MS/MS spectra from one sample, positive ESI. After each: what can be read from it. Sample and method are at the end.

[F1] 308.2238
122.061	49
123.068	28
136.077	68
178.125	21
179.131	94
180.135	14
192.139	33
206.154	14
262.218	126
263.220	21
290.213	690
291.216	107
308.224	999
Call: Likely formula C18H29NO3 ([M+H]+, ion C18H30NO3+). Likely class: Pyridines and derivatives. RT 254 s.
Fragment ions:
308.224 precursor
290.213 C18H28NO2+
262.218 C17H28NO+
192.139 C12H18NO+
136.077 C8H10NO+
122.061 C7H8NO+

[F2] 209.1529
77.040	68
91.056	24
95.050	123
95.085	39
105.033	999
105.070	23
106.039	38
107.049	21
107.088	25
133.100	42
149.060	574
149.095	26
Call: Ion formula C13H21O2+; adduct and structure open. RT 283 s.
Fragment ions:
133.100 C10H13+
105.033 C7H5O+
95.050 C6H7O+
77.040 C6H5+

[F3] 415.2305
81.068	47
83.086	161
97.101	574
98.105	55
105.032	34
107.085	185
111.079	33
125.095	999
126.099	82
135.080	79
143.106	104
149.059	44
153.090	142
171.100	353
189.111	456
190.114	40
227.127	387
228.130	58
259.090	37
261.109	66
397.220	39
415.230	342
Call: Ion formula C21H35O8+; adduct and structure open. RT 288 s.
Fragment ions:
415.230 precursor
227.127 C12H19O4+
189.111 C9H17O4+
171.100 C9H15O3+
153.090 C9H13O2+
149.059 C9H9O2+
143.106 C8H15O2+
135.080 C9H11O+
125.095 C8H13O+
107.085 C8H11+
97.101 C7H13+
83.086 C6H11+
81.068 C6H9+

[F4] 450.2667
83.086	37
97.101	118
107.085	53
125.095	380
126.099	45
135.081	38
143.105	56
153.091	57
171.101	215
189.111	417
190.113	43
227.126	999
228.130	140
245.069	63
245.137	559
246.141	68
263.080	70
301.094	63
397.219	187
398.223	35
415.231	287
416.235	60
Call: Best ion formula, uncertain: C21H40NO9+. RT 291 s.
Fragment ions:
415.231 C21H35O8+
397.219 C21H33O7+
263.080 C10H15O8+
245.137 C12H21O5+
227.126 C12H19O4+
189.111 C9H17O4+
171.101 C9H15O3+
153.091 C9H13O2+
143.105 C8H15O2+
125.095 C8H13O+
107.085 C8H11+
97.101 C7H13+

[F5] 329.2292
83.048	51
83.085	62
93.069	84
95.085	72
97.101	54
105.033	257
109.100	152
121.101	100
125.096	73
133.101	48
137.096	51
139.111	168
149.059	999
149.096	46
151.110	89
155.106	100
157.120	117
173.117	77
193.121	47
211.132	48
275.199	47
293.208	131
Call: Ion formula C18H33O5+; adduct and structure open. This ion alone may not settle the call. RT 297 s.
Fragment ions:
275.199 C18H27O2+
211.132 C12H19O3+
173.117 C9H17O3+
155.106 C9H15O2+
151.110 C10H15O+
149.096 C10H13O+
149.059 C9H9O2+
139.111 C9H15O+
137.096 C9H13O+
133.101 C10H13+
125.096 C8H13O+
121.101 C9H13+
109.100 C8H13+
105.033 C7H5O+
97.101 C7H13+
95.085 C7H11+
93.069 C7H9+
83.085 C6H11+
83.048 C5H7O+

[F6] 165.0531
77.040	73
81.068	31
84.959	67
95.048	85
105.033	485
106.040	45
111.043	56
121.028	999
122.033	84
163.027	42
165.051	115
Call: Ion formula C9H9O3+; adduct and structure open. RT 308 s.
Fragment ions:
121.028 C7H5O2+
111.043 C6H7O2+
105.033 C7H5O+
95.048 C6H7O+
77.040 C6H5+

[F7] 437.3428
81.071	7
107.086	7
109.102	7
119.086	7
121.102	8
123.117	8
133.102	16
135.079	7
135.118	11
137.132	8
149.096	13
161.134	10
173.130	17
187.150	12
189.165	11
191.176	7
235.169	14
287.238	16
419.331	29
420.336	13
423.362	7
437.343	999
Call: Ion formula C30H45O2+; adduct and structure open. Likely class: Prenol lipids. RT 534 s.
Ranked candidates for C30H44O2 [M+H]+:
CC1CCC2(C)CCC3(C)C(=CC(=O)C4C5(C)C=CC(=O)C(C)(C)C5CCC43C)C2C1C (in silico): 0.11
CC1(C)CCC2(C)CCC3(C)C(=CC(=O)C4C5(C)C=CC(=O)C(C)(C)C5CCC43C)C2C1 (in silico): 0.06
CC1(C)CCC2(C)CCC3(C)C(C(=O)C=C4C5(C)C=CC(=O)C(C)(C)C5CCC43C)C2C1: 0.03
not listed: 0.80
Fragment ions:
437.343 precursor
419.331 C30H43O+
287.238 C20H31O+
235.169 C15H23O2+
189.165 C14H21+
187.150 C14H19+
161.134 C12H17+
149.096 C10H13O+
137.132 C10H17+
135.118 C10H15+
135.079 C9H11O+
133.102 C10H13+
123.117 C9H15+
121.102 C9H13+
119.086 C9H11+
109.102 C8H13+
107.086 C8H11+
81.071 C6H9+

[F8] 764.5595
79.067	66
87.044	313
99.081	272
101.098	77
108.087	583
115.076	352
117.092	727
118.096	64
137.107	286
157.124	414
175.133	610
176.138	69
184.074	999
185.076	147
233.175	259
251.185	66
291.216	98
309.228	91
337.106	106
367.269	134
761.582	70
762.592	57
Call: ether phosphatidylcholine; PC O-36:6; C44H78NO7P; [M+H]+. RT 578 s.
Fragment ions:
233.175 C12H25O4+
184.074 C5H15NO4P+
175.133 C9H19O3+
157.124 C9H17O2+
117.092 C6H13O2+
115.076 C6H11O2+
101.098 C6H13O+
99.081 C6H11O+
87.044 C4H7O2+

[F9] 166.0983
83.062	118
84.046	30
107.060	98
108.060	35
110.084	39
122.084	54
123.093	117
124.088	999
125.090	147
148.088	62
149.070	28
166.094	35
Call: Likely formula C8H11N3O ([M+H]+, ion C8H12N3O+). Likely class: Organonitrogen compounds. RT 726 s.
Ranked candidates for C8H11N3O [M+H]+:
N-(4,6-dimethylpyrimidin-2-yl)acetamide, CC(=O)Nc1nc(C)cc(C)n1: 0.05
N-(2,5-dimethylpyrimidin-4-yl)acetamide, CC(=O)Nc1nc(C)ncc1C (in silico): 0.05
not listed: 0.90
Fragment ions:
148.088 C8H10N3+
124.088 C6H10N3+
123.093 C7H11N2+
107.060 C6H7N2+
83.062 C4H7N2+

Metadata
Sample origin: Homo sapiens
Mass spectrometer: maXis
Preparation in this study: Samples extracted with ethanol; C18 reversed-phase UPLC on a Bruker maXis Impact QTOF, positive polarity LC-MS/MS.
Method: C18 RP-UPLC maXis Impact positive mode
Clinical group: healthy late preterm infant
Material: oral cavity swab
Keywords: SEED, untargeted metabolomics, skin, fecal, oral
